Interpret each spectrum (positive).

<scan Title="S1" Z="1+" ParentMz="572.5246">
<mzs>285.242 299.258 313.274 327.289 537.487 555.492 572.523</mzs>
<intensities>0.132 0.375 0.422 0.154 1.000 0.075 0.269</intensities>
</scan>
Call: Fragments are those of a diacylglycerol. Mass fits DG 31:0, C34H66O5, as [M+NH4]+. RT = 7.5 min

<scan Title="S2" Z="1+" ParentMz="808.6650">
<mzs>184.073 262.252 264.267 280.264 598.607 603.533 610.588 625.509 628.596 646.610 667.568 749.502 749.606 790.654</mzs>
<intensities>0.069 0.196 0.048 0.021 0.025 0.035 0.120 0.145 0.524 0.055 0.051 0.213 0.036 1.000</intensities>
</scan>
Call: Ion C48H90NO8+, likely [M+H]+ of C48H89NO8; structure open. Likely class: Sphingolipids. Estimated probability 0.96. RT = 7.6 min

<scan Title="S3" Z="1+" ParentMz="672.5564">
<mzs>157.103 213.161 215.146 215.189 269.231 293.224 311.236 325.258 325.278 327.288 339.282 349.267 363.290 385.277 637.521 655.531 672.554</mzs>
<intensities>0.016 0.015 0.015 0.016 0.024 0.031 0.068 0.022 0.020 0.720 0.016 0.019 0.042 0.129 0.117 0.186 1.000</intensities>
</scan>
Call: Ion formula probably C42H74NO5+. RT = 7.6 min

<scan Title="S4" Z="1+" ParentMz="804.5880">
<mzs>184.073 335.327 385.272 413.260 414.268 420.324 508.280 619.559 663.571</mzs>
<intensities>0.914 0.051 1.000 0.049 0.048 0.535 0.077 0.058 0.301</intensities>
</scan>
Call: The ion is C47H83NO7P+. Likely class: Glycerophospholipids. Estimated probability 0.95. RT = 7.7 min

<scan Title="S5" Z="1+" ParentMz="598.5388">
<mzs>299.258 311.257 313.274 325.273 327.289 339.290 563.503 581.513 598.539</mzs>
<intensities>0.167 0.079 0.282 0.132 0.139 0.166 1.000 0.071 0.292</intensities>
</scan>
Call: Ion C36H72NO5+, likely [M+NH4]+ of C36H68O5; structure open. Likely class: Glycerolipids. Estimated probability 1.00. RT = 7.8 min

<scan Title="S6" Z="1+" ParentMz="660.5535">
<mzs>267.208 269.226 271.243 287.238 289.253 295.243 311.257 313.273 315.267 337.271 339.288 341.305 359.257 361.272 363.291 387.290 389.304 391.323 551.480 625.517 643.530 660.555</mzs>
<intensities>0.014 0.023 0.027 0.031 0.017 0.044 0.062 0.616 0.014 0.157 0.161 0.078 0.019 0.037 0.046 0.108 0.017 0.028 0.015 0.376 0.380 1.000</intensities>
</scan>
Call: DG 38:5, C41H70O5, [M+NH4]+; diacylglycerol by its class-specific fragments. RT = 7.8 min

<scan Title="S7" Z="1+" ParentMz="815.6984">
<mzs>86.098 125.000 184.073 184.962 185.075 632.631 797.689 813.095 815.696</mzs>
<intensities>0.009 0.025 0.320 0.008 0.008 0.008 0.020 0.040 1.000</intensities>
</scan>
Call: [M+H]+ of SM 42:1;O2, C47H95N2O6P (rule-based lipid annotation). Only the total of carbons and double bonds is known. RT = 7.8 min

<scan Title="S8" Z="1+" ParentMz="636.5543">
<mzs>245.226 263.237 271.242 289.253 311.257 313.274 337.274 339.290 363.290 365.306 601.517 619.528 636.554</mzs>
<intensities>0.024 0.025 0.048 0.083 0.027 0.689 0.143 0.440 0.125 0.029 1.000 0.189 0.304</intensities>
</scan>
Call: Fragments are those of a diacylglycerol. Mass fits DG 36:3, C39H70O5, as [M+NH4]+. RT = 7.8 min

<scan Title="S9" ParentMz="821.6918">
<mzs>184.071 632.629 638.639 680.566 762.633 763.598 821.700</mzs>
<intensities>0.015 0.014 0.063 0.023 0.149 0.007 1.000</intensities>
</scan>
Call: Unknown. RT = 7.8 min

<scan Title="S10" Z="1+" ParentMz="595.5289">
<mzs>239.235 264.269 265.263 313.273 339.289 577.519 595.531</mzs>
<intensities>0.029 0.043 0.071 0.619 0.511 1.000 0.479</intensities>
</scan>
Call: Ion formula probably C37H71O5+. RT = 7.9 min

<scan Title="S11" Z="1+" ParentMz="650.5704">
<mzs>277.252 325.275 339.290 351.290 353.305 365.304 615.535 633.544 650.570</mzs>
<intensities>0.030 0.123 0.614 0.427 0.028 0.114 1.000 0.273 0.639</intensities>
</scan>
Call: DG 18:1_19:2, C40H72O5, [M+NH4]+; diacylglycerol by its class-specific fragments. RT = 7.9 min

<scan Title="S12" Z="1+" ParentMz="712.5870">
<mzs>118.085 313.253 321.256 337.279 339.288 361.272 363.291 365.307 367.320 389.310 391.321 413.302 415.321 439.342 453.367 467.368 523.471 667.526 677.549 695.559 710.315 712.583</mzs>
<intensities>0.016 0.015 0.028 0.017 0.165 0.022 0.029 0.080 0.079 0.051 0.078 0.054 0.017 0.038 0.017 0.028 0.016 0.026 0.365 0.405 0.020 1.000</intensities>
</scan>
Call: [M+NH4]+ of DG 42:7, C45H74O5 (rule-based lipid annotation). RT = 7.9 min

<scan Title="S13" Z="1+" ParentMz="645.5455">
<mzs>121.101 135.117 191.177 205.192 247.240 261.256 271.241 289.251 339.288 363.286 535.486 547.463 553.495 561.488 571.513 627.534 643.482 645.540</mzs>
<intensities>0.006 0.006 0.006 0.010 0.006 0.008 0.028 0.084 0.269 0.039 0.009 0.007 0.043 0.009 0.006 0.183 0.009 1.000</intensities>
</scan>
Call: The ion is C41H73O5+. Likely class: Glycerolipids. Estimated probability 1.00. RT = 8.0 min

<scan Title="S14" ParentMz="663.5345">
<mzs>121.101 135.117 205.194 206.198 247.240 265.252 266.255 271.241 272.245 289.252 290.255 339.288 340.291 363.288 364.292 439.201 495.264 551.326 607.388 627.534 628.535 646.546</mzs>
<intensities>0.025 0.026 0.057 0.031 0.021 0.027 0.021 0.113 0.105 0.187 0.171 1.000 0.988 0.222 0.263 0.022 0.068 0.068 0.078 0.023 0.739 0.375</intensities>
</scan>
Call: No annotation. RT = 8.0 min

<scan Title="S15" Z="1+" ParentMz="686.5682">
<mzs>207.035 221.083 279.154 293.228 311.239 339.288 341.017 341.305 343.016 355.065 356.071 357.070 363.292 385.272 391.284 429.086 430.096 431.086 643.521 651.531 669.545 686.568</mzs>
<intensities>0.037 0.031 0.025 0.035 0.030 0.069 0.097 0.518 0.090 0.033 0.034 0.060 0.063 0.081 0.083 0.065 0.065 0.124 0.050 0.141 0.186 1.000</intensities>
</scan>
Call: DG 40:6, C43H72O5, [M+NH4]+; diacylglycerol by its class-specific fragments. RT = 8.0 min

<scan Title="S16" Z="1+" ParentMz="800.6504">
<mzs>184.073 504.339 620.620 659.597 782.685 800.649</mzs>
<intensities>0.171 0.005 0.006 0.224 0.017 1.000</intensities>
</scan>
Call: Lipid: PC O-38:2 (C46H90NO7P, [M+H]+). RT = 8.0 min

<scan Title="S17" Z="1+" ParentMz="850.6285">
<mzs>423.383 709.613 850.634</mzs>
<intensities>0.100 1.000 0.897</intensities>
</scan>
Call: The ion is C49H89NO8P+. Likely class: Glycerophospholipids. Estimated probability 0.97. RT = 8.0 min

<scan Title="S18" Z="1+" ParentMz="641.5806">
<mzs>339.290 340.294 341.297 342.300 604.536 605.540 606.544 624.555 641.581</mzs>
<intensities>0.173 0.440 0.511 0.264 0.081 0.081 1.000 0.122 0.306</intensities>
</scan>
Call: The ion is C38H77N2O5+. This ion alone may not settle the call. Estimated probability 0.95. RT = 8.1 min

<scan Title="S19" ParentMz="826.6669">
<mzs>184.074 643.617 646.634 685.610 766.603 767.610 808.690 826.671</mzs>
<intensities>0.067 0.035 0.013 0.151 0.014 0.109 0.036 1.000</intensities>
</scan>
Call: No annotation. RT = 8.1 min

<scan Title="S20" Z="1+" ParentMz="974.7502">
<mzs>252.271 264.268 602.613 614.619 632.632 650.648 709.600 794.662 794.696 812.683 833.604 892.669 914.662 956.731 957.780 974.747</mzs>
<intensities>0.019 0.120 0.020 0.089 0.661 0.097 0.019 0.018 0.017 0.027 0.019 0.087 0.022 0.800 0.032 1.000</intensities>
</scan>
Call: Level 3: C54H103NO13 | [M+H]+ | Hex2Cer 18:1;O2/24:0 or isomer. Belongs to dihexosylceramide. RT = 8.2 min

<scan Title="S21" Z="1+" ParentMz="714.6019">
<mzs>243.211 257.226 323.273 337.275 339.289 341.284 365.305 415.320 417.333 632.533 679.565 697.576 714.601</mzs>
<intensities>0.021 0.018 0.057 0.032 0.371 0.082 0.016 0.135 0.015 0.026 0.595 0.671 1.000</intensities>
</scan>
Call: Lipid: DG 18:1_24:5 (C45H76O5, [M+NH4]+). RT = 8.2 min

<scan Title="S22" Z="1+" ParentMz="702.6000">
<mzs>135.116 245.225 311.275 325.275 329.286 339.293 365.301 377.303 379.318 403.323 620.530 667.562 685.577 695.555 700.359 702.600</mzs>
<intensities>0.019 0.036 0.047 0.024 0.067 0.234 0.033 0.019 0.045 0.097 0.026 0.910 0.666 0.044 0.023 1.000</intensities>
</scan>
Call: The ion is C44H80NO5+. Likely class: Glycerolipids. Estimated probability 0.99. RT = 8.3 min

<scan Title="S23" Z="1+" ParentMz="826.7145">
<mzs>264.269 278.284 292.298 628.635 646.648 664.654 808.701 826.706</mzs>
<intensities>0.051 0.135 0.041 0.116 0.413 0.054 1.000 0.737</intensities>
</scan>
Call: Ion C49H96NO8+, likely [M+H]+ of C49H95NO8; structure open. Likely class: Sphingolipids. Estimated probability 0.99. RT = 8.5 min

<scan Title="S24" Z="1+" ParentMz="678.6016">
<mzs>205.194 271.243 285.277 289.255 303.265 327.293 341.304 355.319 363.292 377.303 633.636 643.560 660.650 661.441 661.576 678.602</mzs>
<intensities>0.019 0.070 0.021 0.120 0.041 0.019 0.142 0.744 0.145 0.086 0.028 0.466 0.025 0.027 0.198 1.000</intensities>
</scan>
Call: DG 39:3, C42H76O5, [M+NH4]+; diacylglycerol by its class-specific fragments. RT = 8.6 min

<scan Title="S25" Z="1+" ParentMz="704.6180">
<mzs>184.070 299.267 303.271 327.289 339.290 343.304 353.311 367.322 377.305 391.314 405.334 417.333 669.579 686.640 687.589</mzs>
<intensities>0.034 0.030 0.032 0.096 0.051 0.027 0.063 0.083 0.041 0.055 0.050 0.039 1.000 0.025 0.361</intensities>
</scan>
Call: Ion C44H82NO5+, likely [M+NH4]+ of C44H78O5; structure open. Likely class: Glycerolipids. Estimated probability 0.98. RT = 8.6 min

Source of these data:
Source: Homo sapiens
Material: cultured hepatoma cells
Strain: HuH-7 Lok
Medium: delipidated serum DMEM
Treatment: oleic acid 200 uM
Time: 24 h
Genotype: GCKR P446L overexpression
Method: positive mode QTOF lipidomics
Project: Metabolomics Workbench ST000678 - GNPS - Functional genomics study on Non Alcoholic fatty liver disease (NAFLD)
